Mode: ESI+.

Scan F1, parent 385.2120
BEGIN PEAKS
72.0810,38.5 C4H10N+
107.0490,32.2 C7H7O+
149.0597,10.1 C9H9O2+
219.1489,5.5 C13H19N2O+ (loss of C9H10O3)
220.1332,100.0 C13H18NO2+ (loss of C9H11NO2)
237.1596,69.9 C13H21N2O2+ (loss of C9H8O2)
385.2139,21.8 C22H29N2O4+ precursor
END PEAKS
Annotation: Ion formula C22H29N2O4+; adduct and structure open. (p = 0.98). RT = 3.3 min

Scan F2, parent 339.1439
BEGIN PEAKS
81.0700,36.7 C6H9+
93.0700,22.1 C7H9+
95.0855,48.7 C7H11+
109.1012,60.7 C8H13+
121.1011,32.1
125.0233,45.9 C6H5O3+
135.0803,16.2 C9H11O+
137.0960,70.0 C9H13O+
167.0340,25.5 C8H7O4+ (loss of C9H16O3)
185.0444,100.0 C8H9O5+ (loss of C9H14O2)
207.0652,16.5 C11H11O4+ (loss of C6H12O3)
257.1173,18.5 C16H17O3+ (loss of CH6O4)
261.1117,18.5 C15H17O4+ (loss of C2H6O3)
265.1068,36.2 C14H17O5+ (loss of C3H6O2)
285.1122,15.9 C17H17O4+ (loss of 3 H2O)
293.1383,33.5 C16H21O5+ (loss of CH2O2)
303.1228,46.8 C17H19O5+ (loss of 2 H2O)
321.1339,50.7 C17H21O6+ (loss of H2O)
END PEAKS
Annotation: Ion formula C17H23O7+; adduct and structure open. (p = 0.99). RT = 4.0 min

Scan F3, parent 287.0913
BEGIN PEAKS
91.0542,4.9 C7H7+ (loss of C9H8O5)
153.0182,8.0
161.0596,4.6
171.0289,3.2
195.0803,3.3 C14H11O+ (loss of C2H4O4)
199.0749,3.8 C13H11O2+ (loss of C3H4O3)
212.0827,2.4
223.0754,8.1 C15H11O2+ (loss of CH2O2 + H2O)
227.0702,4.6 C14H11O3+ (loss of C2H4O2)
241.0859,100.0 C15H13O3+ (loss of CH2O2)
287.0913,25.2 C16H15O5+ precursor
END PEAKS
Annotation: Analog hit: Isoxepac | O=C(O)Cc1ccc2c(c1)C(=O)c1ccccc1CO2 | [M+H]+ | delta +18.0106 | +H2O. Ion formula C16H15O5+. Likely change: water added: a hydrated form, or a less dehydrated ion of the same compound. Treat the relationship as a lead only. RT = 3.2 min

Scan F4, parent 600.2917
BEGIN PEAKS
84.0808,9.7 C5H10N+
147.0440,100.0 C9H7O2+
150.0913,19.1 C9H12NO+
180.1021,19.0 C10H14NO2+
198.1121,10.3 C10H16NO3+
204.1018,57.8 C12H14NO2+
216.1233,8.5 C10H18NO4+
218.1179,8.6 C13H16NO2+
261.1600,9.6 C15H21N2O2+
273.1598,14.1 C16H21N2O2+
275.1749,10.9 C16H23N2O2+
292.2025,8.2 C16H26N3O2+
370.2126,6.7 C21H28N3O3+
400.2231,7.9 C22H30N3O4+
421.2110,14.5 C25H29N2O4+ (loss of C6H13NO5)
516.2484,13.0 C30H34N3O5+ (loss of CH8O4)
546.2598,8.6 C31H36N3O6+ (loss of 3 H2O)
600.2913,6.4 C31H42N3O9+ precursor
END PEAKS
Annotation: Ion C31H42N3O9+, likely [M+H]+ of C31H41N3O9; structure open. (p = 0.91). RT = 3.1 min

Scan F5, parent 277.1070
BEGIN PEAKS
67.0545,21.0 C5H7+
69.0338,100.0 C4H5O+
81.0699,22.6 C6H9+ (loss of C9H8O5)
87.0441,82.4 C4H7O2+ (loss of C11H10O3)
93.0699,23.1 C7H9+ (loss of C8H8O5)
95.0855,21.2 C7H11+ (loss of C8H6O5)
105.0546,24.8 C4H9O3+ (loss of C11H8O2)
107.0855,23.1 C8H11+ (loss of C7H6O5)
121.1010,19.9
135.1166,19.6
177.0545,90.2 C10H9O3+ (loss of C5H8O2)
179.0337,21.2 C9H7O4+ (loss of C6H10O)
203.1064,43.7 C13H15O2+ (loss of C2H2O3)
205.0495,95.0 C11H9O4+ (loss of C4H8O)
213.0912,23.4 C14H13O2+ (loss of CH2O2 + H2O)
231.1014,75.3 C14H15O3+ (loss of CH2O2)
259.0964,84.4 C15H15O4+ (loss of H2O)
277.1082,40.3 C15H17O5+ precursor
END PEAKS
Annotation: Ion formula C15H17O5+; adduct and structure open. (p = 1.00). RT = 3.8 min

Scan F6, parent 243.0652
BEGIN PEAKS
70.0654,5.0
91.0543,5.8 C7H7+ (loss of C7H4O4)
95.0855,12.3
98.0600,15.0
105.0699,6.9
107.0491,10.5 C7H7O+ (loss of C7H4O3)
119.0855,4.9
123.0804,5.8
126.0546,5.3
137.0961,5.9
149.0233,100.0 C8H5O3+ (loss of C6H6O)
165.0911,7.0
197.0586,5.2
197.0959,4.5
215.0702,90.8 C13H11O3+ (loss of CO)
215.1062,5.2
225.0911,15.2
243.0653,77.9 C14H11O4+ precursor
END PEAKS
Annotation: Ion formula C14H11O4+; adduct and structure open. (p = 0.97). RT = 3.4 min

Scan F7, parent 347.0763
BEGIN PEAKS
105.0336,0.7
144.0809,1.1
146.0599,3.2
188.0705,7.5
255.0631,0.8
258.0517,0.8
286.0482,0.7
287.0544,0.8
289.0345,1.2
301.0706,0.8
301.1195,1.4
314.0427,0.9
317.0292,34.2 C15H9O8+ (loss of C2H6)
329.1058,1.1
331.0445,1.0
332.0526,24.9 C16H12O8+•
347.0762,100.0 C17H15O8+ precursor
END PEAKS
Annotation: Ion C17H15O8+, likely [M+H]+ of C17H14O8; structure open. Likely class: Flavonoids. (p = 0.94). RT = 3.4 min

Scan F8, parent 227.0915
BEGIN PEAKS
83.0491,2.1 C5H7O+ (loss of C6H8O4)
91.0541,2.3 C7H7+ (loss of C4H8O5)
93.0698,21.9 C7H9+ (loss of C4H6O5)
95.0854,2.5 C7H11+ (loss of C4H4O5)
111.0803,9.2 C7H11O+ (loss of C4H4O4)
121.0647,10.2 C8H9O+ (loss of C3H6O4)
125.0596,5.6 C7H9O2+ (loss of C4H6O3)
125.0960,23.1 C8H13O+ (loss of C3H2O4)
139.0388,5.7 C7H7O3+ (loss of C4H8O2)
139.0752,28.8 C8H11O2+ (loss of C3H4O3)
149.0596,29.4 C9H9O2+ (loss of C2H6O3)
153.0908,35.9 C9H13O2+ (loss of C2H2O3)
167.0701,30.5 C9H11O3+ (loss of C2H4O2)
177.0544,2.9
181.0857,10.1 C10H13O3+ (loss of CH2O2)
209.0807,100.0 C11H13O4+ (loss of H2O)
209.1051,3.1
227.0914,15.8 C11H15O5+ precursor
END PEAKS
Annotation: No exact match. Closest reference: 3-(4-methoxy-6-oxopyran-2-yl)butanoic acid, COc1cc(C(C)CC(=O)O)oc(=O)c1 ([M+H]+ 213.0757), shifted by +14.0157 (+CH2). That gives C11H14O5 ([M+H]+). Most simply one more CH2 (methylated form or homolog), position undetermined. Treat the relationship as a lead only. RT = 3.1 min

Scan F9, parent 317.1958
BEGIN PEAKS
55.0547,2.9
67.0546,6.1 C5H7+
79.0544,4.8 C6H7+
81.0700,100.0 C6H9+
85.0285,2.8
93.0699,3.7
95.0855,80.9 C7H11+
99.0804,80.2 C6H11O+
105.0699,4.4 C8H9+
109.1012,4.7 C8H13+
123.0804,87.5 C8H11O+ (loss of C8H18O5)
133.1011,3.6
141.0909,77.1 C8H13O2+ (loss of C8H16O4)
159.1016,19.2 C8H15O3+ (loss of C8H14O3)
177.1125,2.8
195.0652,2.6
229.0502,3.0
302.0410,9.3
END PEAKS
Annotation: Ion formula C16H29O6+; adduct and structure open. (p = 1.00). RT = 3.7 min

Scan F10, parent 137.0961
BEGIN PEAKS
55.0547,6.1 C4H7+ (loss of C5H6O)
57.0704,6.8 C4H9+ (loss of C5H4O)
67.0546,44.4 C5H7+ (loss of C4H6O)
69.0338,4.1 C4H5O+ (loss of C5H8)
69.0702,6.7 C5H9+ (loss of C4H4O)
79.0544,12.4 C6H7+ (loss of C3H6O)
81.0337,4.7 C5H5O+ (loss of C4H8)
81.0700,80.5 C6H9+ (loss of C3H4O)
91.0542,25.7 C7H7+ (loss of C2H6O)
93.0699,22.9 C7H9+ (loss of C2H4O)
95.0491,17.9 C6H7O+ (loss of C3H6)
95.0855,100.0 C7H11+ (loss of C2H2O)
107.0855,4.4 C8H11+ (loss of CH2O)
109.0648,15.9 C7H9O+ (loss of C2H4)
109.1012,36.7 C8H13+ (loss of CO)
119.0855,18.4 C9H11+ (loss of H2O)
122.0361,4.8
137.0960,96.4 C9H13O+ precursor
END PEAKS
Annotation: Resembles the [M+H]+ spectrum of Myrtenal (CC1(C)C2CC=C(C=O)C1C2, m/z 151.1117); the precursor differs by -CH2. Likely C9H12O, observed as [M+H]+. Most simply one CH2 fewer (demethylated form or lower homolog), position undetermined. Treat the relationship as a lead only. RT = 3.5 min

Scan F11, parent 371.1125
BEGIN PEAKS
107.0491,5.1 C7H7O+
119.0493,3.2
121.0647,4.6 C8H9O+
147.0442,3.2
149.0598,4.1 C9H9O2+
161.0595,2.7
163.0390,56.5 C9H7O3+
163.0753,53.3 C10H11O2+
165.0547,7.4 C9H9O3+
175.0389,3.4
177.0546,7.0 C10H9O3+ (loss of C10H10O4)
191.0338,6.5 C10H7O4+ (loss of C10H12O3)
193.0496,6.8 C10H9O4+ (loss of C10H10O3)
279.0653,4.8 C17H11O4+ (loss of C3H8O3)
311.0914,91.9 C18H15O5+ (loss of C2H4O2)
321.0756,9.9 C19H13O5+ (loss of CH6O2)
353.1020,100.0 C20H17O6+ (loss of H2O)
371.1120,3.2 C20H19O7+ precursor
END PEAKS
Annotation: Ion C20H19O7+, likely [M+H]+ of C20H18O7; structure open. (p = 0.99). RT = 3.9 min

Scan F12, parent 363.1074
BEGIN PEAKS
95.0492,5.9 C6H7O+
107.0491,2.3
108.0571,3.5
123.0440,3.7
137.0597,8.8 C8H9O2+
149.0596,4.9 C9H9O2+
151.0752,2.8
165.0547,23.7 C9H9O3+ (loss of C9H10O5)
167.0343,2.6
177.0550,3.3
193.0496,11.3 C10H9O4+ (loss of C8H10O4)
196.0728,3.6
259.0967,14.6 C15H15O4+ (loss of C3H4O4)
285.0759,3.2
301.1067,7.7 C17H17O5+ (loss of CH2O3)
303.0862,29.2 C16H15O6+ (loss of C2H4O2)
327.0864,56.5 C18H15O6+ (loss of 2 H2O)
345.0969,100.0 C18H17O7+ (loss of H2O)
END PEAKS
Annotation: Ion C18H19O8+, likely [M+H]+ of C18H18O8; structure open. (p = 0.99). RT = 3.6 min

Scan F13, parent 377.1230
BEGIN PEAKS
69.0338,100.0 C4H5O+
97.0646,10.5 C6H9O+
161.0596,17.6 C10H9O2+
185.0592,14.6 C12H9O2+ (loss of C7H12O6)
201.0905,12.8 C13H13O2+ (loss of C6H8O6)
217.0505,8.9 C12H9O4+ (loss of C7H12O4)
227.0701,39.6 C14H11O3+ (loss of C5H10O5)
231.0652,30.5 C13H11O4+ (loss of C6H10O4)
245.0807,77.9 C14H13O4+ (loss of C5H8O4)
255.0656,11.1 C15H11O4+ (loss of C4H10O4)
273.0760,12.5 C15H13O5+ (loss of C4H8O3)
274.1086,9.6
281.0806,18.8 C17H13O4+ (loss of C2H8O4)
295.0964,28.2 C18H15O4+ (loss of CH6O4)
313.1066,12.6 C18H17O5+ (loss of CH2O2 + H2O)
323.0911,27.8 C19H15O5+ (loss of 3 H2O)
341.1020,32.1 C19H17O6+ (loss of 2 H2O)
359.1112,16.4
END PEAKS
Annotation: Ion C19H21O8+, likely [M+H]+ of C19H20O8; structure open. (p = 0.92). RT = 3.6 min

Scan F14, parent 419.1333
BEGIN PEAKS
69.0338,45.1 C4H5O+
149.0596,9.4 C9H9O2+
161.0597,26.6 C10H9O2+
167.0338,20.6 C8H7O4+
167.0703,9.1 C9H11O3+
179.0703,100.0 C10H11O3+
181.0493,7.8 C9H9O4+
203.0699,10.9 C12H11O3+
213.0547,8.2 C13H9O3+
245.0811,13.7 C14H13O4+ (loss of C7H10O5)
261.0757,8.6 C14H13O5+ (loss of C7H10O4)
269.0808,16.4 C16H13O4+ (loss of C5H10O5)
273.0757,99.4 C15H13O5+ (loss of C6H10O4)
287.0914,28.6 C16H15O5+ (loss of C5H8O4)
289.0712,7.8 C15H13O6+ (loss of C6H10O3)
297.0759,40.4 C17H13O5+ (loss of C4H10O4)
315.0866,53.1 C17H15O6+ (loss of C4H8O3)
333.0969,13.2 C17H17O7+ (loss of C4H6O2)
END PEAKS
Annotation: Ion C21H23O9+, likely [M+H]+ of C21H22O9; structure open. (p = 0.72). RT = 3.8 min

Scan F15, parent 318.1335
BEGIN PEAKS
72.0810,2.0
91.0541,2.3
103.0542,20.2 C8H7+
121.0648,96.1 C8H9O+ (loss of C9H11NO4)
131.0491,29.7 C9H7O+ (loss of C8H13NO4)
135.0802,8.2 C9H11O+ (loss of C8H9NO4)
138.0549,10.7 C7H8NO2+ (loss of C10H12O3)
156.0657,6.8 C7H10NO3+ (loss of C10H10O2)
163.0753,8.5 C10H11O2+ (loss of C7H9NO3)
202.0861,6.2 C12H12NO2+ (loss of C5H8O3)
219.1132,2.8
300.0920,2.0
300.1249,2.3
303.0450,11.2
318.1334,100.0 C17H20NO5+ precursor
END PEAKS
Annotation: Ion C17H20NO5+, likely [M+H]+ of C17H19NO5; structure open. (p = 0.86). RT = 3.2 min

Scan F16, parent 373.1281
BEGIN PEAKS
253.0857,4.3 C16H13O3+ (loss of C4H8O4)
271.0964,16.1 C16H15O4+ (loss of C4H6O3)
281.0807,19.3 C17H13O4+ (loss of C3H8O3)
283.0961,3.0
285.1123,3.8
295.0966,2.5
298.0836,4.7
301.1066,2.1
313.1069,91.4 C18H17O5+ (loss of C2H4O2)
355.1176,100.0 C20H19O6+ (loss of H2O)
373.1283,4.1 C20H21O7+ precursor
END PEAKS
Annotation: Ion formula C20H21O7+; adduct and structure open. (p = 0.98). RT = 3.6 min

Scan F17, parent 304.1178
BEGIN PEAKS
103.0542,20.6 C8H7+
121.0647,100.0 C8H9O+ (loss of C8H9NO4)
124.0393,5.0 C6H6NO2+ (loss of C10H12O3)
131.0491,33.8 C9H7O+ (loss of C7H11NO4)
135.0804,8.5 C9H11O+ (loss of C7H7NO4)
142.0498,4.3 C6H8NO3+ (loss of C10H10O2)
163.0753,13.7 C10H11O2+ (loss of C6H7NO3)
304.1180,67.2 C16H18NO5+ precursor
END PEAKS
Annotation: Ion formula C16H18NO5+; adduct and structure open. Likely class: Carboxylic acids and derivatives. (p = 0.99). RT = 3.2 min

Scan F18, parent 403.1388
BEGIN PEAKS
85.0285,3.7
151.0390,100.0 C8H7O3+
161.0600,2.4
173.0575,2.4
189.0909,2.1
207.1016,5.9 C12H15O3+ (loss of C9H8O5)
217.0862,4.3 C13H13O3+ (loss of C8H10O5)
235.0965,12.6 C13H15O4+ (loss of C8H8O4)
253.1070,12.6 C13H17O5+ (loss of C8H6O3)
291.1202,35.8
END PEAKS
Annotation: Ion C21H23O8+, likely [M+H]+ of C21H22O8; structure open. (p = 0.95). RT = 3.8 min

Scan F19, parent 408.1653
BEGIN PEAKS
121.0653,3.2
137.0599,11.8 C8H9O2+
140.0345,3.9
149.0599,8.2 C9H9O2+
163.0753,34.9 C10H11O2+
165.0548,26.0 C9H9O3+
177.0545,4.1 C10H9O3+
183.0653,7.6 C9H11O4+
193.0490,21.9 C10H9O4+
195.0650,8.3 C10H11O4+
211.0602,17.5 C10H11O5+ (loss of C10H15NO3)
252.1287,3.8
271.0965,3.4
294.1346,4.2
313.1063,46.3 C18H17O5+ (loss of C2H9NO3)
355.1180,100.0 C20H19O6+ (loss of 2 H2O + NH3)
373.1282,56.9 C20H21O7+ (loss of H2O + NH3)
408.1595,5.3
END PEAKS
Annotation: Ion C20H26NO8+, likely [M+NH4]+ of C20H22O8; structure open. (p = 0.99). RT = 3.9 min

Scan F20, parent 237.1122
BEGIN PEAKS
69.0338,23.9 C4H5O+ (loss of C9H12O3)
81.0700,4.6 C6H9+ (loss of C7H8O4)
93.0698,5.0 C7H9+ (loss of C6H8O4)
95.0855,6.6 C7H11+ (loss of C6H6O4)
105.0698,6.0 C8H9+ (loss of C5H8O4)
107.0854,5.3 C8H11+ (loss of C5H6O4)
145.1011,11.2 C11H13+ (loss of C2H4O4)
149.0960,4.8 C10H13O+ (loss of C3H4O3)
163.1116,6.2 C11H15O+ (loss of C2H2O3)
173.0960,9.5 C12H13O+ (loss of CH2O2 + H2O)
177.0910,7.5 C11H13O2+ (loss of C2H4O2)
177.1271,4.9
189.0908,5.5
191.1065,100.0 C12H15O2+ (loss of CH2O2)
201.0908,17.5 C13H13O2+ (loss of 2 H2O)
219.1016,40.7 C13H15O3+ (loss of H2O)
219.1741,18.7
237.1123,28.0 C13H17O4+ precursor
END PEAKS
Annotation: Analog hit: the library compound | CC(C(=O)O)=C1CCC2(C)CCC(=O)C(C)C2C1=O | [M+H]+ | delta -28.0313 | -C2H4. Formula C13H16O4, [M+H]+. Treat the relationship as a lead only. RT = 3.6 min

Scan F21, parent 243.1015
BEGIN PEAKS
91.0541,10.2 C7H7+ (loss of C8H8O3)
129.0698,29.1 C10H9+ (loss of C5H6O3)
131.0854,11.6 C10H11+ (loss of C5H4O3)
141.0698,54.7 C11H9+ (loss of C4H6O3)
143.0853,18.3 C11H11+ (loss of C4H4O3)
145.0647,13.3 C10H9O+ (loss of C5H6O2)
154.0779,9.6 C12H10+•
159.0803,13.8 C11H11O+ (loss of C4H4O2)
169.0647,41.5 C12H9O+ (loss of C3H6O2)
169.1011,65.3 C13H13+ (loss of C2H2O3)
171.1167,12.9 C13H15+ (loss of C2O3)
173.0596,42.0 C11H9O2+ (loss of C4H6O)
185.0596,31.5 C12H9O2+ (loss of C3H6O)
187.0752,44.5 C12H11O2+ (loss of C3H4O)
197.0960,44.6 C14H13O+ (loss of CH2O2)
215.1066,38.5 C14H15O2+ (loss of CO)
225.0909,26.3 C15H13O2+ (loss of H2O)
243.1016,100.0 C15H15O3+ precursor
END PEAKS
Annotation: Ion formula C15H15O3+; adduct and structure open. (p = 1.00). RT = 3.5 min

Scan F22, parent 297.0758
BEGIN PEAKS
81.0699,12.5
93.0699,22.7
95.0855,15.2
97.0647,12.9
107.0492,12.0 C7H7O+ (loss of C10H6O4)
123.0439,18.6 C7H7O2+ (loss of C10H6O3)
123.0805,16.3
136.0519,10.4 C8H8O2+•
159.0438,11.4 C10H7O2+ (loss of C7H6O3)
181.0761,11.2
187.0387,37.7 C11H7O3+ (loss of C6H6O2)
205.0650,21.1 C15H9O+ (loss of C2H4O4)
223.0758,27.9 C15H11O2+ (loss of C2H2O3)
233.0592,33.1 C16H9O2+ (loss of CH2O2 + H2O)
251.0703,81.5 C16H11O3+ (loss of CH2O2)
269.0814,12.3 C16H13O4+ (loss of CO)
279.0651,100.0 C17H11O4+ (loss of H2O)
297.0775,49.9 C17H13O5+ precursor
END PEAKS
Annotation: Ion formula C17H13O5+; adduct and structure open. (p = 0.99). RT = 3.3 min

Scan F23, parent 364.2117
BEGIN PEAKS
55.0547,2.8 C4H7+
67.0545,7.7 C5H7+
69.0701,3.0 C5H9+
79.0544,4.1 C6H7+
81.0700,8.4 C6H9+
83.0492,2.3
93.0699,3.4 C7H9+
95.0855,8.1 C7H11+
105.0698,2.4
107.0854,2.4
109.1011,2.2
112.0392,9.7 C5H6NO2+
119.0855,1.9
124.0392,4.9 C6H6NO2+
140.0341,43.2 C6H6NO3+
166.0498,60.7 C8H8NO3+ (loss of C12H22O2)
346.2011,70.5 C20H28NO4+ (loss of H2O)
364.2119,100.0 C20H30NO5+ precursor
END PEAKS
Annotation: Ion formula C20H30NO5+; adduct and structure open. (p = 0.99). RT = 3.8 min

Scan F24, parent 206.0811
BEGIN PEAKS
117.0572,1.3
145.0522,20.7 C9H7NO+•
146.0599,1.5 C9H8NO+ (loss of C2H4O2)
160.1205,0.7
162.0550,3.2 C9H8NO2+ (loss of C2H4O)
173.0471,24.2 C10H7NO2+•
190.0502,0.7
191.0576,21.2 C10H9NO3+•
206.0811,100.0 C11H12NO3+ precursor
END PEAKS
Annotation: Ion C11H12NO3+, likely [M+H]+ of C11H11NO3; structure open. (p = 0.98). RT = 3.6 min.
Structure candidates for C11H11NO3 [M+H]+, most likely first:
  Swietenidin B, COc1c(OC)c2ccccc2[nH]c1=O, p=0.07
  7,8-dimethoxy-2H-isoquinolin-1-one, COc1ccc2cc[nH]c(=O)c2c1OC, p=0.03
  other, p=0.90

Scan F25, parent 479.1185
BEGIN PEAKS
69.0338,2.6
85.0285,12.1 C4H5O2+
97.0284,4.2 C5H5O2+
127.0388,3.4 C6H7O3+
145.0494,2.3 C6H9O4+
302.0420,16.2 C15H10O7+•
317.0656,100.0 C16H13O7+ (loss of C6H10O5)
END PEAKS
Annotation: [M+H]+ of Isorhamnetin-3-O-glucoside (C22H22O12); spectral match. OC1C(CO)OC(Oc2c(-c3ccc(O)c(OC)c3)oc3cc(O)cc(O)c3c2=O)C(O)C1O The spectrum does not separate it from Rhamnetin 3-galactoside (COc1cc(O)c2c(=O)c(OC3OC(CO)C(O)C(O)C3O)c(-c3ccc(O)c(O)c3)oc2c1). RT = 3.2 min

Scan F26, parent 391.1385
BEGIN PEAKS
69.0338,23.8 C4H5O+
127.0389,15.4 C6H7O3+
133.0648,4.5 C9H9O+
139.0389,5.1 C7H7O3+
153.0546,9.7 C8H9O3+
161.0597,47.8 C10H9O2+
175.0755,4.5 C11H11O2+
177.0546,21.0 C10H9O3+
179.0702,100.0 C10H11O3+
195.0651,5.6 C10H11O4+ (loss of C10H12O4)
203.0701,21.9 C12H11O3+ (loss of C8H12O5)
229.0494,6.5 C13H9O4+ (loss of C7H14O4)
245.0811,7.5 C14H13O4+ (loss of C6H10O4)
247.0600,10.2 C13H11O5+ (loss of C7H12O3)
259.0964,16.9 C15H15O4+ (loss of C5H8O4)
277.1070,4.3 C15H17O5+ (loss of C5H6O3)
287.0913,28.2 C16H15O5+ (loss of C4H8O3)
305.1019,11.1 C16H17O6+ (loss of C4H6O2)
END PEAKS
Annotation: Ion C20H23O8+, likely [M+H]+ of C20H22O8; structure open. (p = 0.82). RT = 3.8 min

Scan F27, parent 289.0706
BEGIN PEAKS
111.0076,3.8 C5H3O3+ (loss of C10H10O3)
123.0440,4.3 C7H7O2+ (loss of C8H6O4)
135.0439,5.0 C8H7O2+ (loss of C7H6O4)
145.0283,9.1 C9H5O2+ (loss of C6H8O4)
153.0182,94.7 C7H5O4+ (loss of C8H8O2)
163.0389,100.0 C9H7O3+ (loss of C6H6O3)
171.0286,5.0 C7H7O5+ (loss of C8H6O)
179.0338,9.9 C9H7O4+ (loss of C6H6O2)
187.0390,3.4 C11H7O3+ (loss of C4H6O3)
271.0599,3.5 C15H11O5+ (loss of H2O)
289.0705,97.2 C15H13O6+ precursor
END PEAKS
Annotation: [M+H]+ of Eriodictyol (C15H12O6); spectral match. c1(O)cc(O)c2c(c1)OC(c1ccc(O)c(O)c1)CC2=O The isomer O=C1c2cc(O)cc(O)c2OCC1c1ccc(O)c(O)c1 fits about as well. RT = 3.7 min

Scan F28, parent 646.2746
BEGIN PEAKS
72.0810,10.0 C4H10N+
129.1386,4.7 C7H17N2+
145.0283,27.0 C9H5O2+
155.1181,4.8 C8H15N2O+
163.0390,56.6 C9H7O3+
172.1444,4.5 C8H18N3O+
177.0546,100.0 C10H9O3+
220.0968,76.4 C12H14NO3+
233.1285,6.8 C13H17N2O2+
234.1125,76.2 C13H16NO3+
291.1702,20.9 C16H23N2O3+
305.1858,7.3 C17H25N2O3+
308.1967,33.4 C16H26N3O3+
322.2127,18.8 C17H28N3O3+
452.2178,20.9 C25H30N3O5+ (loss of C10H10O4)
466.2342,9.9 C26H32N3O5+ (loss of C9H8O4)
470.2284,42.0 C25H32N3O6+ (loss of C10H8O3)
484.2441,77.0 C26H34N3O6+ (loss of C9H6O3)
END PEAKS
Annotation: Ion C35H40N3O9+, likely [M+H]+ of C35H39N3O9; structure open. Likely class: Cinnamic acids and derivatives. (p = 0.99). RT = 3.8 min.
Structure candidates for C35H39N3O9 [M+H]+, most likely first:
  COc1cc(C=CC(=O)NCCCN(CCCCNC(=O)C=Cc2ccc(O)c(O)c2)C(=O)C=Cc2ccc(O)c(O)c2)ccc1O, p=0.27
  COc1cc(C=CC(=O)NCCCCN(CCCNC(=O)C=Cc2ccc(O)c(O)c2)C(=O)C=Cc2ccc(O)c(O)c2)ccc1O (in silico), p=0.09
  other, p=0.64

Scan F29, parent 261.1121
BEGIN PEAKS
69.0338,60.4 C4H5O+ (loss of C11H12O3)
119.0855,14.1 C9H11+ (loss of C6H6O4)
129.0698,18.0 C10H9+ (loss of C5H8O4)
141.0695,10.0 C11H9+ (loss of C4H8O4)
143.0855,29.0 C11H11+ (loss of C4H6O4)
145.0646,10.7 C10H9O+ (loss of C5H8O3)
149.0597,9.8 C9H9O2+ (loss of C6H8O2)
169.1011,37.3 C13H13+ (loss of C2H4O4)
171.1167,11.9 C13H15+ (loss of C2H2O4)
173.0596,14.4 C11H9O2+ (loss of C4H8O2)
187.0754,14.0 C12H11O2+ (loss of C3H6O2)
187.1116,24.9 C13H15O+ (loss of C2H2O3)
197.0960,21.9 C14H13O+ (loss of CH2O2 + H2O)
215.1067,69.7 C14H15O2+ (loss of CH2O2)
225.0909,12.7 C15H13O2+ (loss of 2 H2O)
233.1172,100.0 C14H17O3+ (loss of CO)
243.1015,25.7 C15H15O3+ (loss of H2O)
261.1121,34.6 C15H17O4+ precursor
END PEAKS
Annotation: Ion formula C15H17O4+; adduct and structure open. (p = 1.00). RT = 3.5 min

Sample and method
Source given for the study: environmental samples
MS platform: Q Exactive
Preparation in this study: Extraction in 7:3 MeOH:water (bulk) or 9:1 ethanol:water (swabs), Oasis HLB SPE, Vanquish UHPLC Kinetex C18, Q Exactive positive-mode DDA.
Method: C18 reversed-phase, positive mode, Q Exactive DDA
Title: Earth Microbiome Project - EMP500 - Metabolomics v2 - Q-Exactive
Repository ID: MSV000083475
